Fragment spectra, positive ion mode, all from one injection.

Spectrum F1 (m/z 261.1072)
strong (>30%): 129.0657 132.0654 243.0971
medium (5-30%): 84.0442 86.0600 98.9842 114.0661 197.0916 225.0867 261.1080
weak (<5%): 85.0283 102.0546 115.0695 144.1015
Ion C10H17N2O6+, likely [M+H]+ of C10H16N2O6; structure open. Likely class: Carboxylic acids and derivatives. Retention 124 s.
Assigned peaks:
- m/z 261.1080 C10H17N2O6+ precursor
- m/z 243.0971 C10H15N2O5+ (loss of H2O)
- m/z 225.0867 C10H13N2O4+ (loss of 2 H2O)
- m/z 197.0916 C9H13N2O3+ (loss of CH2O2 + H2O)
- m/z 132.0654 C5H10NO3+ (loss of C5H7NO3)
- m/z 129.0657 C5H9N2O2+ (loss of C5H8O4)
- m/z 86.0600 C4H8NO+ (loss of C6H9NO5)
- m/z 84.0442 C4H6NO+ (loss of C6H11NO5)
Structure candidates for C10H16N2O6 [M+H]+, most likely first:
- 0.49 NC(CCC(=O)O)C(=O)N1CC(O)CC1C(=O)O
- 0.09 NC(CCC(=O)O)C(=O)NC(C=O)CCC(=O)O
- 0.04 NC(CCC(=O)O)C(=O)OC1CNC(C(=O)O)C1
- 0.03 NC(CCC(=O)O)C(=O)N1CCC(O)C1C(=O)O (in silico)
- 0.35 none of these

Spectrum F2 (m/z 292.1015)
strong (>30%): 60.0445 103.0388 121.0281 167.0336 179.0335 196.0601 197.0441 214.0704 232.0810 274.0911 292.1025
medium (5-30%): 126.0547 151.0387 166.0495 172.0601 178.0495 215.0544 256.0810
Composition C11H18NO8+; not identified further. Likely class: Organooxygen compounds. Retention 114 s.
Assigned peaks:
- m/z 292.1025 C11H18NO8+ precursor
- m/z 274.0911 C11H16NO7+ (loss of H2O)
- m/z 256.0810 C11H14NO6+ (loss of 2 H2O)
- m/z 232.0810 C9H14NO6+ (loss of C2H4O2)
- m/z 215.0544 C9H11O6+ (loss of C2H7NO2)
- m/z 214.0704 C9H12NO5+ (loss of C2H6O3)
- m/z 197.0441 C9H9O5+ (loss of C2H9NO3)
- m/z 196.0601 C9H10NO4+ (loss of C2H8O4)
- m/z 179.0335 C9H7O4+ (loss of C2H11NO4)
- m/z 178.0495 C9H8NO3+ (loss of C2H10O5)
- m/z 172.0601 C7H10NO4+ (loss of C4H8O4)
- m/z 167.0336 C8H7O4+ (loss of C3H11NO4)
- m/z 166.0495 C8H8NO3+ (loss of C3H10O5)
- m/z 151.0387 C8H7O3+ (loss of C3H11NO5)
- m/z 126.0547 C6H8NO2+ (loss of C5H10O6)
- m/z 121.0281 C7H5O2+ (loss of C4H13NO6)
- m/z 103.0388 C4H7O3+ (loss of C7H11NO5)
- m/z 60.0445 C2H6NO+

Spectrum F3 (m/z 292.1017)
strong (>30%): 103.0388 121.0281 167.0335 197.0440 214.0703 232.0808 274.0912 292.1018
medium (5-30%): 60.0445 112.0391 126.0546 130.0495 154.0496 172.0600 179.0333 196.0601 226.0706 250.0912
Composition C11H18NO8+; not identified further. Retention 107 s.
Assigned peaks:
- m/z 292.1018 C11H18NO8+ precursor
- m/z 274.0912 C11H16NO7+ (loss of H2O)
- m/z 250.0912 C9H16NO7+ (loss of C2H2O)
- m/z 232.0808 C9H14NO6+ (loss of C2H4O2)
- m/z 226.0706 C10H12NO5+ (loss of CH6O3)
- m/z 214.0703 C9H12NO5+ (loss of C2H6O3)
- m/z 197.0440 C9H9O5+ (loss of C2H9NO3)
- m/z 196.0601 C9H10NO4+ (loss of C2H8O4)
- m/z 179.0333 C9H7O4+ (loss of C2H11NO4)
- m/z 172.0600 C7H10NO4+ (loss of C4H8O4)
- m/z 167.0335 C8H7O4+ (loss of C3H11NO4)
- m/z 154.0496 C7H8NO3+ (loss of C4H10O5)
- m/z 130.0495 C5H8NO3+ (loss of C6H10O5)
- m/z 126.0546 C6H8NO2+ (loss of C5H10O6)
- m/z 121.0281 C7H5O2+ (loss of C4H13NO6)
- m/z 112.0391 C5H6NO2+ (loss of C6H12O6)
- m/z 103.0388 C4H7O3+ (loss of C7H11NO5)
- m/z 60.0445 C2H6NO+

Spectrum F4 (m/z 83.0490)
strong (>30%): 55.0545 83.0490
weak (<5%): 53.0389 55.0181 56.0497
Composition C5H7O+; not identified further. Retention 120 s.
Assigned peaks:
- m/z 83.0490 C5H7O+ precursor
- m/z 55.0545 C4H7+ (loss of CO)
- m/z 55.0181 C3H3O+ (loss of C2H4)
- m/z 53.0389 C4H5+ (loss of CH2O)

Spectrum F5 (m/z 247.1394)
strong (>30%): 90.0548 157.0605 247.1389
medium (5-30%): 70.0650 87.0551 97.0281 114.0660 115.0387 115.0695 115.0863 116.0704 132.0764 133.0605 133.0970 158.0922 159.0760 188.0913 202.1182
Ion C9H19N4O4+, likely [M+H]+ of C9H18N4O4; structure open. Likely class: Carboxylic acids and derivatives. Retention 119 s.
Assigned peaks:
- m/z 247.1389 C9H19N4O4+ precursor
- m/z 202.1182 C8H16N3O3+ (loss of CH3NO)
- m/z 188.0913 C8H14NO4+ (loss of CH5N3)
- m/z 159.0760 C6H11N2O3+ (loss of C3H8N2O)
- m/z 158.0922 C6H12N3O2+ (loss of C3H7NO2)
- m/z 157.0605 C6H9N2O3+ (loss of C3H10N2O)
- m/z 133.0970 C5H13N2O2+ (loss of C4H6N2O2)
- m/z 133.0605 C4H9N2O3+ (loss of C5H10N2O)
- m/z 132.0764 C4H10N3O2+ (loss of C5H9NO2)
- m/z 116.0704 C5H10NO2+ (loss of C4H9N3O2)
- m/z 115.0863 C5H11N2O+ (loss of C4H8N2O3)
- m/z 115.0387 C5H7O3+ (loss of C4H12N4O)
- m/z 114.0660 C4H8N3O+ (loss of C5H11NO3)
- m/z 97.0281 C5H5O2+ (loss of C4H14N4O2)
- m/z 90.0548 C3H8NO2+ (loss of C6H11N3O2)
- m/z 87.0551 C3H7N2O+ (loss of C6H12N2O3)
- m/z 70.0650 C4H8N+ (loss of C5H11N3O4)

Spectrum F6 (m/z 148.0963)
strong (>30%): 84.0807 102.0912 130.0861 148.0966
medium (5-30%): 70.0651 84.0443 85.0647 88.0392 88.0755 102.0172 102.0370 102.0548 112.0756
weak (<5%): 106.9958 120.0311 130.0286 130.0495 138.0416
C6H13NO3, [M+H]+: CC(O)CNC(C)C(=O)O or an isomer (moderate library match). Retention 126 s.
Assigned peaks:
- m/z 148.0966 C6H14NO3+ precursor
- m/z 130.0861 C6H12NO2+ (loss of H2O)
- m/z 102.0912 C5H12NO+ (loss of CH2O2)
- m/z 102.0548 C4H8NO2+ (loss of C2H6O)
- m/z 88.0755 C4H10NO+ (loss of C2H4O2)
- m/z 84.0807 C5H10N+ (loss of CH2O2 + H2O)
- m/z 84.0443 C4H6NO+ (loss of C2H8O2)
- m/z 70.0651 C4H8N+ (loss of C2H6O3)

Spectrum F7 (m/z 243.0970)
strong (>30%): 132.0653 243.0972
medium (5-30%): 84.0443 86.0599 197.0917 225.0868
Composition C10H15N2O5+; not identified further. Likely class: Carboxylic acids and derivatives. Retention 125 s.
Assigned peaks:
- m/z 243.0972 C10H15N2O5+ precursor
- m/z 225.0868 C10H13N2O4+ (loss of H2O)
- m/z 197.0917 C9H13N2O3+ (loss of CH2O2)
- m/z 132.0653 C5H10NO3+ (loss of C5H5NO2)
- m/z 86.0599 C4H8NO+ (loss of C6H7NO4)
- m/z 84.0443 C4H6NO+ (loss of C6H9NO4)

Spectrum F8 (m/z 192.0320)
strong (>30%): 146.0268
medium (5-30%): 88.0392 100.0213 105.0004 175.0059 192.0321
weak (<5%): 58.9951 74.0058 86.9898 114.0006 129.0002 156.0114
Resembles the [M+H]+ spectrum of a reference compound (CC(NC(CS)C(=O)O)C(=O)O, m/z 194.0482); the precursor differs by -H2. Ion C6H10NO4S+, neutral C6H9NO4S. Suggests two fewer hydrogens (one more ring or double bond). Retention 126 s.
Assigned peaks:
- m/z 192.0321 C6H10NO4S+ precursor
- m/z 146.0268 C5H8NO2S+ (loss of CH2O2)
- m/z 129.0002 C5H5O2S+ (loss of CH5NO2)
- m/z 105.0004 C3H5O2S+ (loss of C3H5NO2)
- m/z 100.0213 C4H6NS+ (loss of C2H4O4)
- m/z 88.0392 C3H6NO2+ (loss of C3H4O2S)
- m/z 86.9898 C3H3OS+ (loss of C3H7NO3)
- m/z 74.0058 C2H4NS+ (loss of C4H6O4)
- m/z 58.9951 C2H3S+ (loss of C4H7NO4)

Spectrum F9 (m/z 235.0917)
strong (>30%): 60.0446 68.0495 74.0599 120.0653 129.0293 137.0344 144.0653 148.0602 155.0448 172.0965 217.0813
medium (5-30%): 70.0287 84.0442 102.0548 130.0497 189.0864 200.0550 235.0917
Ion C8H15N2O6+, likely [M+H]+ of C8H14N2O6; structure open. Retention 118 s.
Assigned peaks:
- m/z 235.0917 C8H15N2O6+ precursor
- m/z 217.0813 C8H13N2O5+ (loss of H2O)
- m/z 200.0550 C8H10NO5+ (loss of H2O + NH3)
- m/z 189.0864 C7H13N2O4+ (loss of CH2O2)
- m/z 155.0448 C6H7N2O3+ (loss of C2H8O3)
- m/z 148.0602 C5H10NO4+ (loss of C3H5NO2)
- m/z 144.0653 C6H10NO3+ (loss of C2H5NO3)
- m/z 137.0344 C6H5N2O2+ (loss of C2H10O4)
- m/z 130.0497 C5H8NO3+ (loss of C3H7NO3)
- m/z 129.0293 C4H5N2O3+ (loss of C4H10O3)
- m/z 120.0653 C4H10NO3+ (loss of C4H5NO3)
- m/z 102.0548 C4H8NO2+ (loss of C4H7NO4)
- m/z 84.0442 C4H6NO+ (loss of C4H9NO5)
- m/z 74.0599 C3H8NO+ (loss of C5H7NO5)
- m/z 70.0287 C3H4NO+ (loss of C5H11NO5)
- m/z 68.0495 C4H6N+ (loss of C4H9NO6)
- m/z 60.0446 C2H6NO+ (loss of C6H9NO5)
Structure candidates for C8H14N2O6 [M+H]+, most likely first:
- 0.38 beta-aspartyl-threonine, CC(O)C(NC(=O)CC(N)C(=O)O)C(=O)O
- 0.09 aspartylthreonine, CC(O)C(NC(=O)C(N)CC(=O)O)C(=O)O
- 0.53 none of these

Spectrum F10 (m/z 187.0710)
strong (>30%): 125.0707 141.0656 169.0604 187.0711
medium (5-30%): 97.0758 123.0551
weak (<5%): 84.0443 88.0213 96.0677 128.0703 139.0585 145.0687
Composition C7H11N2O4+; not identified further. Retention 116 s.
Assigned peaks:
- m/z 187.0711 C7H11N2O4+ precursor
- m/z 169.0604 C7H9N2O3+ (loss of H2O)
- m/z 141.0656 C6H9N2O2+ (loss of CH2O2)
- m/z 125.0707 C6H9N2O+ (loss of CH2O3)
- m/z 123.0551 C6H7N2O+ (loss of CH2O2 + H2O)
- m/z 97.0758 C5H9N2+ (loss of C2H2O4)

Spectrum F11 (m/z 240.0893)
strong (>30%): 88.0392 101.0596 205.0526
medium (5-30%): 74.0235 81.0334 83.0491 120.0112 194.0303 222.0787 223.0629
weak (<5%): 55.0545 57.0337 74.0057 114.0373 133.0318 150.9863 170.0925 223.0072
Ion C8H18NO5S+, likely [M+H]+ of C8H17NO5S; structure open. Likely class: Carboxylic acids and derivatives. Retention 131 s.
Assigned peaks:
- m/z 223.0629 C8H15O5S+ (loss of NH3)
- m/z 222.0787 C8H16NO4S+ (loss of H2O)
- m/z 205.0526 C8H13O4S+ (loss of H2O + NH3)
- m/z 133.0318 C5H9O2S+ (loss of C3H9NO3)
- m/z 120.0112 C3H6NO2S+ (loss of C5H12O3)
- m/z 101.0596 C5H9O2+ (loss of C3H9NO3S)
- m/z 88.0392 C3H6NO2+ (loss of C5H12O3S)
- m/z 83.0491 C5H7O+ (loss of C3H11NO4S)
- m/z 81.0334 C5H5O+ (loss of C3H13NO4S)
- m/z 74.0235 C2H4NO2+ (loss of C6H14O3S)
Structure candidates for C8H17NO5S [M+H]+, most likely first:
- 0.05 NC(CSCC(O)CC(O)CO)C(=O)O (in silico)
- 0.05 NC(CSCCC(O)C(O)CO)C(=O)O (in silico)
- 0.90 none of these

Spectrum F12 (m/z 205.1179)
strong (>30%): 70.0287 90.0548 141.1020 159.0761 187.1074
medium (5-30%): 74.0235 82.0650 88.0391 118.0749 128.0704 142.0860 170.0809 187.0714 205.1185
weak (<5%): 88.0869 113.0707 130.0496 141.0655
Ion C8H17N2O4+, likely [M+H]+ of C8H16N2O4; structure open. Retention 118 s.
Assigned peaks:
- m/z 205.1185 C8H17N2O4+ precursor
- m/z 187.1074 C8H15N2O3+ (loss of H2O)
- m/z 170.0809 C8H12NO3+ (loss of H2O + NH3)
- m/z 159.0761 C6H11N2O3+ (loss of C2H6O)
- m/z 142.0860 C7H12NO2+ (loss of CH5NO2)
- m/z 141.1020 C7H13N2O+ (loss of CH2O2 + H2O)
- m/z 130.0496 C5H8NO3+ (loss of C3H9NO)
- m/z 128.0704 C6H10NO2+ (loss of C2H7NO2)
- m/z 113.0707 C5H9N2O+ (loss of C3H8O3)
- m/z 90.0548 C3H8NO2+ (loss of C5H9NO2)
- m/z 88.0391 C3H6NO2+ (loss of C5H11NO2)
- m/z 82.0650 C5H8N+ (loss of C3H9NO4)
- m/z 74.0235 C2H4NO2+ (loss of C6H13NO2)
- m/z 70.0287 C3H4NO+ (loss of C5H13NO3)

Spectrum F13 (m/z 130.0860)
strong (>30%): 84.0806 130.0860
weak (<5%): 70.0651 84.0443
Ion C6H12NO2+, likely [M+H]+ of C6H11NO2; structure open. Likely class: Carboxylic acids and derivatives. Retention 117 s.
Assigned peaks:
- m/z 130.0860 C6H12NO2+ precursor
- m/z 84.0806 C5H10N+ (loss of CH2O2)
- m/z 84.0443 C4H6NO+ (loss of C2H6O)
Structure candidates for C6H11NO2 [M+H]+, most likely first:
- 0.15 Pipecolic acid, O=C(O)C1CCCCN1
- 0.85 none of these

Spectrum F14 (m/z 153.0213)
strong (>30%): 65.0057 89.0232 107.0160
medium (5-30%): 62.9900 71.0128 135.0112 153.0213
Ion C4H9O4S+, likely [M+H]+ of C4H8O4S; structure open. Retention 126 s.
Assigned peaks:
- m/z 153.0213 C4H9O4S+ precursor
- m/z 135.0112 C4H7O3S+ (loss of H2O)
- m/z 107.0160 C3H7O2S+ (loss of CH2O2)
- m/z 89.0232 C3H5O3+ (loss of CH4OS)
- m/z 71.0128 C3H3O2+ (loss of CH6O2S)
- m/z 65.0057 CH5OS+ (loss of C3H4O3)
- m/z 62.9900 CH3OS+ (loss of C3H6O3)
Structure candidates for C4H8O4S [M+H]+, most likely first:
- 0.20 2-hydroxy-3-methylsulfinylpropanoic acid, C[S+]([O-])CC(O)C(=O)O (in silico)
- 0.05 3-Hydroxy-3-(methyl-sulphinyl)-propanoic acid, C[S+]([O-])C(O)CC(=O)O
- 0.75 none of these

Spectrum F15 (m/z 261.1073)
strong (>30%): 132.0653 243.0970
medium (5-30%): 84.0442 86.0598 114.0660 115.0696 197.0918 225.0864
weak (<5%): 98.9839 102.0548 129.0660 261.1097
Ion C10H17N2O6+, likely [M+H]+ of C10H16N2O6; structure open. Likely class: Carboxylic acids and derivatives. Retention 131 s.
Assigned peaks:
- m/z 261.1097 C10H17N2O6+ precursor
- m/z 243.0970 C10H15N2O5+ (loss of H2O)
- m/z 225.0864 C10H13N2O4+ (loss of 2 H2O)
- m/z 197.0918 C9H13N2O3+ (loss of CH2O2 + H2O)
- m/z 132.0653 C5H10NO3+ (loss of C5H7NO3)
- m/z 86.0598 C4H8NO+ (loss of C6H9NO5)
- m/z 84.0442 C4H6NO+ (loss of C6H11NO5)
Structure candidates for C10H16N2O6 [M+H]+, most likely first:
- 0.49 NC(CCC(=O)O)C(=O)N1CC(O)CC1C(=O)O
- 0.09 NC(CCC(=O)O)C(=O)NC(C=O)CCC(=O)O
- 0.04 NC(CCC(=O)O)C(=O)OC1CNC(C(=O)O)C1
- 0.03 NC(CCC(=O)O)C(=O)N1CCC(O)C1C(=O)O (in silico)
- 0.35 none of these

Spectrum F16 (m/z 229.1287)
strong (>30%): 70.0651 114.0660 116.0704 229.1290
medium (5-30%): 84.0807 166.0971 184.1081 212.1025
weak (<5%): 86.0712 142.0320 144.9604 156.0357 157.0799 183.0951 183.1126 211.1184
Neutral formula C9H16N4O3 ([M+H]+); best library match N(delta)-(5-Methyl-4-oxo-2-imidazolin-2-yl)ornithine, SMILES CC1N=C(NCCCC(N)C(=O)O)NC1=O. The isomer Cc1[nH]c(NCCCC(N)C(=O)O)nc1O fits about as well. Compound class: Organic acids and derivatives > Carboxylic acids and derivatives. Retention 131 s.
Assigned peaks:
- m/z 229.1290 C9H17N4O3+ precursor
- m/z 212.1025 C9H14N3O3+ (loss of NH3)
- m/z 211.1184 C9H15N4O2+ (loss of H2O)
- m/z 184.1081 C8H14N3O2+ (loss of CH3NO)
- m/z 166.0971 C8H12N3O+ (loss of CH5NO2)
- m/z 116.0704 C5H10NO2+ (loss of C4H7N3O)
- m/z 114.0660 C4H8N3O+ (loss of C5H9NO2)
- m/z 86.0712 C3H8N3+ (loss of C6H9NO3)
- m/z 70.0651 C4H8N+ (loss of C5H9N3O3)

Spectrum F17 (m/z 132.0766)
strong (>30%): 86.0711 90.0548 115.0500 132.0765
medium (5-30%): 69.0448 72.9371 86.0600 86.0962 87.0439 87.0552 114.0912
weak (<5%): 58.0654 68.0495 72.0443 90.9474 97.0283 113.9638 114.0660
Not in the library, but it fragments like Glycocyamine (N=C(N)NCC(=O)O) offset by +14.0157 = +CH2. Ion C4H10N3O2+, neutral C4H9N3O2. Probably one more CH2 (methylated form or homolog); the site is not known. The scaffold is a hypothesis. Retention 128 s.
Assigned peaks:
- m/z 132.0765 C4H10N3O2+ precursor
- m/z 115.0500 C4H7N2O2+ (loss of NH3)
- m/z 114.0660 C4H8N3O+ (loss of H2O)
- m/z 90.0548 C3H8NO2+ (loss of CH2N2)
- m/z 87.0552 C3H7N2O+ (loss of CH3NO)
- m/z 86.0711 C3H8N3+ (loss of CH2O2)
- m/z 69.0448 C3H5N2+ (loss of CH5NO2)
- m/z 58.0654 C3H8N+ (loss of CH2N2O2)

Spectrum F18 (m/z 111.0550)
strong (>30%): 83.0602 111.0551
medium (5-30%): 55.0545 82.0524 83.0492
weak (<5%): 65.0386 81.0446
Ion C5H7N2O+, likely [M+H]+ of C5H6N2O; structure open. Likely class: Azoles. Retention 116 s.
Assigned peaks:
- m/z 111.0551 C5H7N2O+ precursor
- m/z 83.0602 C4H7N2+ (loss of CO)
- m/z 55.0545 C4H7+ (loss of CN2O)
Structure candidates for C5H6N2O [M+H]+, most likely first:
- 0.48 Imidazole-4-acetaldehyde, O=CCc1c[nH]cn1
- 0.52 none of these

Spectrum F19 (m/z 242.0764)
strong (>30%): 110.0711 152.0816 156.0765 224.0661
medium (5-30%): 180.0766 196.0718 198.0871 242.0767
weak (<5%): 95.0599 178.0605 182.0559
Ion C9H12N3O5+, likely [M+H]+ of C9H11N3O5; structure open. Likely class: Carboxylic acids and derivatives. Retention 127 s.
Assigned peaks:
- m/z 242.0767 C9H12N3O5+ precursor
- m/z 224.0661 C9H10N3O4+ (loss of H2O)
- m/z 198.0871 C8H12N3O3+ (loss of CO2)
- m/z 196.0718 C8H10N3O3+ (loss of CH2O2)
- m/z 182.0559 C7H8N3O3+ (loss of C2H4O2)
- m/z 180.0766 C8H10N3O2+ (loss of CH2O3)
- m/z 178.0605 C8H8N3O2+ (loss of CH2O2 + H2O)
- m/z 156.0765 C6H10N3O2+ (loss of C3H2O3)
- m/z 152.0816 C7H10N3O+ (loss of C2H2O4)
- m/z 110.0711 C5H8N3+ (loss of C4H4O5)
Structure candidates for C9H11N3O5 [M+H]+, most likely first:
- 0.22 O=C(O)CC(=O)NC(Cc1cnc[nH]1)C(=O)O (in silico)
- 0.78 none of these

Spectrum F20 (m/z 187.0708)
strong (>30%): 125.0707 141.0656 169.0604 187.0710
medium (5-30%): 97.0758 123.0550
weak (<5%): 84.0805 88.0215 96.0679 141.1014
Ion C7H11N2O4+, likely [M+H]+ of C7H10N2O4; structure open. Retention 130 s.
Assigned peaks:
- m/z 187.0710 C7H11N2O4+ precursor
- m/z 169.0604 C7H9N2O3+ (loss of H2O)
- m/z 141.0656 C6H9N2O2+ (loss of CH2O2)
- m/z 125.0707 C6H9N2O+ (loss of CH2O3)
- m/z 123.0550 C6H7N2O+ (loss of CH2O2 + H2O)
- m/z 97.0758 C5H9N2+ (loss of C2H2O4)
Structure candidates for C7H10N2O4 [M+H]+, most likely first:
- 0.45 2,3-dihydroxy-3-(1-methylimidazol-4-yl)propanoic acid, Cn1cnc(C(O)C(O)C(=O)O)c1
- 0.06 2,3-dihydroxy-3-(3-methylimidazol-4-yl)propanoic acid, Cn1cncc1C(O)C(O)C(=O)O (in silico)
- 0.49 none of these

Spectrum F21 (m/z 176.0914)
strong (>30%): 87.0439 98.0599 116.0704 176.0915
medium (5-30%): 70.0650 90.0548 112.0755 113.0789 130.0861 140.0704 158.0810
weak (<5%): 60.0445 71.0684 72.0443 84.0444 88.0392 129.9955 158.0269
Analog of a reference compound (CC(NCCCC(=O)O)C(O)O); mass difference -2.0157, -H2. So [M+H]+ of C7H13NO4. The formula is firmer than the structure. Retention 125 s.
Assigned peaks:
- m/z 176.0915 C7H14NO4+ precursor
- m/z 158.0810 C7H12NO3+ (loss of H2O)
- m/z 140.0704 C7H10NO2+ (loss of 2 H2O)
- m/z 116.0704 C5H10NO2+ (loss of C2H4O2)
- m/z 112.0755 C6H10NO+ (loss of CH2O2 + H2O)
- m/z 98.0599 C5H8NO+ (loss of C2H6O3)
- m/z 90.0548 C3H8NO2+ (loss of C4H6O2)
- m/z 87.0439 C4H7O2+ (loss of C3H7NO2)
- m/z 84.0444 C4H6NO+ (loss of C3H8O3)
- m/z 72.0443 C3H6NO+ (loss of C4H8O3)
- m/z 70.0650 C4H8N+ (loss of C3H6O4)

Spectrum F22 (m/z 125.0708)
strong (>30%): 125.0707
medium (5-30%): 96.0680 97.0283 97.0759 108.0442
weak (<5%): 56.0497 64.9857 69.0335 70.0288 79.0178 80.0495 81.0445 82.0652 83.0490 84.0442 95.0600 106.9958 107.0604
Composition C6H9N2O+; not identified further. Retention 121 s.
Assigned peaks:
- m/z 125.0707 C6H9N2O+ precursor
- m/z 108.0442 C6H6NO+ (loss of NH3)
- m/z 97.0759 C5H9N2+ (loss of CO)
- m/z 84.0442 C4H6NO+ (loss of C2H3N)
- m/z 82.0652 C5H8N+ (loss of HNCO)
- m/z 80.0495 C5H6N+ (loss of CH3NO)
- m/z 69.0335 C4H5O+ (loss of C2H4N2)
- m/z 56.0497 C3H6N+ (loss of C3H3NO)

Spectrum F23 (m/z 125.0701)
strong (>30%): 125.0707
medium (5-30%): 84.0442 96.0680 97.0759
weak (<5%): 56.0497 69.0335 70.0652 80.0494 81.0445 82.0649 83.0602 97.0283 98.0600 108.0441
Composition C6H9N2O+; not identified further. Retention 108 s.
Assigned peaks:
- m/z 125.0707 C6H9N2O+ precursor
- m/z 108.0441 C6H6NO+ (loss of NH3)
- m/z 98.0600 C5H8NO+ (loss of HCN)
- m/z 97.0759 C5H9N2+ (loss of CO)
- m/z 84.0442 C4H6NO+ (loss of C2H3N)
- m/z 83.0602 C4H7N2+ (loss of C2H2O)
- m/z 82.0649 C5H8N+ (loss of HNCO)
- m/z 81.0445 C4H5N2+ (loss of C2H4O)
- m/z 80.0494 C5H6N+ (loss of CH3NO)
- m/z 69.0335 C4H5O+ (loss of C2H4N2)
- m/z 56.0497 C3H6N+ (loss of C3H3NO)

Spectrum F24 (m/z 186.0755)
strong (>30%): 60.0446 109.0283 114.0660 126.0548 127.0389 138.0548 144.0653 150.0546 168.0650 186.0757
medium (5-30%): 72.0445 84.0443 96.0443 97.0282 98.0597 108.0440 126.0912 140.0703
Composition C8H12NO4+; not identified further. Retention 129 s.
Assigned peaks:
- m/z 186.0757 C8H12NO4+ precursor
- m/z 168.0650 C8H10NO3+ (loss of H2O)
- m/z 150.0546 C8H8NO2+ (loss of 2 H2O)
- m/z 144.0653 C6H10NO3+ (loss of C2H2O)
- m/z 140.0703 C7H10NO2+ (loss of CH2O2)
- m/z 138.0548 C7H8NO2+ (loss of CH4O2)
- m/z 127.0389 C6H7O3+ (loss of C2H5NO)
- m/z 126.0548 C6H8NO2+ (loss of C2H4O2)
- m/z 109.0283 C6H5O2+ (loss of C2H7NO2)
- m/z 108.0440 C6H6NO+ (loss of C2H6O3)
- m/z 98.0597 C5H8NO+ (loss of C3H4O3)
- m/z 97.0282 C5H5O2+ (loss of C3H7NO2)
- m/z 96.0443 C5H6NO+ (loss of C3H6O3)
- m/z 84.0443 C4H6NO+ (loss of C4H6O3)
- m/z 72.0445 C3H6NO+ (loss of C5H6O3)
- m/z 60.0446 C2H6NO+ (loss of C6H6O3)
Structure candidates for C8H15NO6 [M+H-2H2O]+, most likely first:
- 0.46 N-Acetyl-D-Mannosamine, CC(=O)NC(C=O)C(O)C(O)C(O)CO
- 0.54 none of these

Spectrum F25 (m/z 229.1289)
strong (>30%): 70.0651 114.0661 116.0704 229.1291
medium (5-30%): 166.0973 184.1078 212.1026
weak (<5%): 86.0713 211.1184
Putatively N(delta)-(5-Methyl-4-oxo-2-imidazolin-2-yl)ornithine (C9H16N4O3, [M+H]+): CC1N=C(NCCCC(N)C(=O)O)NC1=O Ambiguous: Cc1[nH]c(NCCCC(N)C(=O)O)nc1O fits too. (Organic acids and derivatives > Carboxylic acids and derivatives). Retention 124 s.
Assigned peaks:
- m/z 229.1291 C9H17N4O3+ precursor
- m/z 212.1026 C9H14N3O3+ (loss of NH3)
- m/z 211.1184 C9H15N4O2+ (loss of H2O)
- m/z 184.1078 C8H14N3O2+ (loss of CH3NO)
- m/z 166.0973 C8H12N3O+ (loss of CH5NO2)
- m/z 116.0704 C5H10NO2+ (loss of C4H7N3O)
- m/z 114.0661 C4H8N3O+ (loss of C5H9NO2)
- m/z 86.0713 C3H8N3+ (loss of C6H9NO3)
- m/z 70.0651 C4H8N+ (loss of C5H9N3O3)

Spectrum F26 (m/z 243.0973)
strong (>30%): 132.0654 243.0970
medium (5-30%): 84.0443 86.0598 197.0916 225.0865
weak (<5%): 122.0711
Ion C10H15N2O5+, likely [M+H]+ of C10H14N2O5; structure open. Likely class: Carboxylic acids and derivatives. Retention 119 s.
Assigned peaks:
- m/z 243.0970 C10H15N2O5+ precursor
- m/z 225.0865 C10H13N2O4+ (loss of H2O)
- m/z 197.0916 C9H13N2O3+ (loss of CH2O2)
- m/z 132.0654 C5H10NO3+ (loss of C5H5NO2)
- m/z 86.0598 C4H8NO+ (loss of C6H7NO4)
- m/z 84.0443 C4H6NO+ (loss of C6H9NO4)
Structure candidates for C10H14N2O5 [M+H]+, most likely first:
- 0.17 O=C1CCC(C(=O)N2CC(O)CC2C(=O)O)N1 (in silico)
- 0.83 none of these

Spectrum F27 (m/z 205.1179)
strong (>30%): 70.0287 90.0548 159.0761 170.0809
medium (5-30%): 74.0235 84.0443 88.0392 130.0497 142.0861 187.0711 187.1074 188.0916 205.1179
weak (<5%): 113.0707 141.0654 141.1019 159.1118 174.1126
Ion C8H17N2O4+, likely [M+H]+ of C8H16N2O4; structure open. Retention 125 s.
Assigned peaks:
- m/z 205.1179 C8H17N2O4+ precursor
- m/z 188.0916 C8H14NO4+ (loss of NH3)
- m/z 187.1074 C8H15N2O3+ (loss of H2O)
- m/z 170.0809 C8H12NO3+ (loss of H2O + NH3)
- m/z 159.1118 C7H15N2O2+ (loss of CH2O2)
- m/z 159.0761 C6H11N2O3+ (loss of C2H6O)
- m/z 142.0861 C7H12NO2+ (loss of CH5NO2)
- m/z 141.1019 C7H13N2O+ (loss of CH2O2 + H2O)
- m/z 130.0497 C5H8NO3+ (loss of C3H9NO)
- m/z 90.0548 C3H8NO2+ (loss of C5H9NO2)
- m/z 88.0392 C3H6NO2+ (loss of C5H11NO2)
- m/z 84.0443 C4H6NO+ (loss of C4H11NO3)
- m/z 74.0235 C2H4NO2+ (loss of C6H13NO2)
- m/z 70.0287 C3H4NO+ (loss of C5H13NO3)

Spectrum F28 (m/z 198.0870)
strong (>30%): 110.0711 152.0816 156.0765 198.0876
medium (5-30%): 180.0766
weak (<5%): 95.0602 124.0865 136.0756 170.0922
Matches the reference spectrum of N-Acetylhistidine. Formula C8H11N3O3, ion [M+H]+, structure CC(=O)NC(Cc1cnc[nH]1)C(=O)O. (Organic acids and derivatives / Carboxylic acids and derivatives). Retention 129 s.
Assigned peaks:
- m/z 198.0876 C8H12N3O3+ precursor
- m/z 180.0766 C8H10N3O2+ (loss of H2O)
- m/z 156.0765 C6H10N3O2+ (loss of C2H2O)
- m/z 152.0816 C7H10N3O+ (loss of CH2O2)
- m/z 110.0711 C5H8N3+ histidine immonium
- m/z 95.0602 C5H7N2+ (loss of C3H5NO3)

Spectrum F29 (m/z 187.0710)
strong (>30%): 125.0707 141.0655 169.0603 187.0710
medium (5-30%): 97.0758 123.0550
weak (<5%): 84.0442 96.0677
Ion C7H11N2O4+, likely [M+H]+ of C7H10N2O4; structure open. Retention 107 s.
Assigned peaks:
- m/z 187.0710 C7H11N2O4+ precursor
- m/z 169.0603 C7H9N2O3+ (loss of H2O)
- m/z 141.0655 C6H9N2O2+ (loss of CH2O2)
- m/z 125.0707 C6H9N2O+ (loss of CH2O3)
- m/z 123.0550 C6H7N2O+ (loss of CH2O2 + H2O)
- m/z 97.0758 C5H9N2+ (loss of C2H2O4)
- m/z 84.0442 C4H6NO+ (loss of C3H5NO3)
Structure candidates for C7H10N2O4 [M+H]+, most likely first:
- 0.07 2,3-dihydroxy-3-(1-methylimidazol-4-yl)propanoic acid, Cn1cnc(C(O)C(O)C(=O)O)c1
- 0.04 Pyroglutamylglycine, O=C(O)CNC(=O)C1CCC(O)=N1
- 0.89 none of these

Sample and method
Organism or sample type: Homo sapiens
Material: urine
Method: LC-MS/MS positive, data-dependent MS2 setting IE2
Treatment: smokers
Project: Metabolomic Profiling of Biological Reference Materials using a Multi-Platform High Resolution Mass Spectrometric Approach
Tags: Metabolomics, Biofluid
